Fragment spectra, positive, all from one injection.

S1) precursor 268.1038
136.062:100[C5H6N5+ protonated adenine] 137.046:11[C5H5N4O+] 268.104:10[C10H14N5O4+ (precursor)] 137.065:6
Result: C10H13N5O4, seen as [M+H]+; assigned to Adenosine, Nc1ncnc2c1ncn2C1OC(CO)C(O)C1O. Estimated probability 0.92. RT 20 s.
Chance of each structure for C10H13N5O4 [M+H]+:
  Adenosine, Nc1ncnc2c1ncn2C1OC(CO)C(O)C1O (92%)
  none of these (8%)

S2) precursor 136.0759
91.054:100[C7H7+] 136.076:63[C8H10NO+ (precursor)] 119.049:55[C8H7O+] 121.065:20 87.100:12 92.058:8 110.035:7 120.053:5 94.040:5 118.065:4 86.096:4 109.065:3 107.049:3
Result: The ion is C8H10NO+. Possibly formed in the source. Estimated probability 1.00. RT 21 s.

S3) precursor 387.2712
129.102:100[C6H13N2O+] 86.096:86[C5H12N+] 84.081:79[C5H10N+] 84.044:35[C4H6NO+] 189.124:27[C8H17N2O3+] 148.061:23[C5H10NO4+] 130.050:22[C5H8NO3+] 70.065:20[C4H8N+] 147.077:19[C5H11N2O3+] 240.134:15[C11H18N3O3+] 175.119:14[C6H15N4O2+] 102.055:13[C4H8NO2+] 387.272:13[C17H35N6O4+ (precursor)] 129.066:13[C5H9N2O2+] 72.081:12[C4H10N+] 132.102:12[C6H14NO2+] 116.071:10[C5H10NO2+] 241.082:7 258.108:5 215.139:5[C10H19N2O3+] 239.150:5[C11H19N4O2+] 240.098:5 243.134:5[C11H19N2O4+] 101.107:5[C5H13N2+] 222.124:4 195.077:4[C9H11N2O3+] 185.165:4[C10H21N2O+] 60.056:4
Result: Ion C17H35N6O4+, likely [M+H]+ of C17H34N6O4; structure open. Estimated probability 0.91. RT 21 s.

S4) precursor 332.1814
72.081:100[C4H10N+] 86.096:77[C5H12N+] 129.102:74[C6H13N2O+] 171.149:58[C9H19N2O+] 132.102:47[C6H14NO2+] 84.081:28[C5H10N+] 147.077:19[C5H11N2O3+] 199.144:17[C10H19N2O2+] 130.050:15[C5H8NO3+] 116.071:12[C5H10NO2+] 70.065:12[C4H8N+] 200.140:11[C9H18N3O2+] 159.092:11[C10H11N2+] 157.133:8[C8H17N2O+] 130.106:7 147.113:7[C6H15N2O2+] 173.129:7[C8H17N2O2+] 84.044:7[C4H6NO+] 221.077:7[C7H13N2O6+] 233.113:6[C9H17N2O5+] 201.124:6[C9H17N2O3+] 60.045:6[C2H6NO+] 187.108:6[C8H15N2O3+] 170.060:6[C11H8NO+] 118.086:5[C5H12NO2+] 74.060:5[C3H8NO+] 172.153:5 288.170:5
Result: Ion C14H26N3O6+, likely [M+H]+ of C14H25N3O6; structure open. Estimated probability 0.94. RT 23 s.
Chance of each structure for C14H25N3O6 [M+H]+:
  Val-Val-Asp, CC(C)C(N)C(=O)NC(C(=O)NC(CC(=O)O)C(=O)O)C(C)C (16%)
  none of these (84%)

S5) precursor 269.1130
182.081:100[C9H12NO3+] 60.045:63[C2H6NO+] 136.076:58[C8H10NO+] 165.055:56[C9H9O3+] 223.107:32[C11H15N2O3+] 136.062:27 269.113:16[C12H17N2O5+ (precursor)] 110.071:13 183.085:11 137.046:9 70.065:9 178.086:6[C10H12NO2+] 166.058:6 86.096:6 123.044:6[C7H7O2+] 147.044:5[C9H7O2+] 87.055:5[C3H7N2O+] 251.102:5[C12H15N2O4+] 137.079:5 224.111:4 84.081:4 119.049:4[C8H7O+] 137.065:4 120.081:3 127.087:3 160.076:3[C10H10NO+] 156.077:2 70.029:2
Result: Tentative: Ser-Tyr (C12H16N2O5, [M+H]+), NC(CO)C(=O)NC(Cc1ccc(O)cc1)C(=O)O, or a close isomer. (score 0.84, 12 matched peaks). RT 25 s.

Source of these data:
Source: Bacteroides dorei
Mass spectrometer: Q Exactive
Preparation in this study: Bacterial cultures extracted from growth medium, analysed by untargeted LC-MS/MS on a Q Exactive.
This injection: strain: G000156075 | Phocaeicola dorei DSM 17855; material: bacterial culture; treatment: bile acids added; time: 72 h
Dataset: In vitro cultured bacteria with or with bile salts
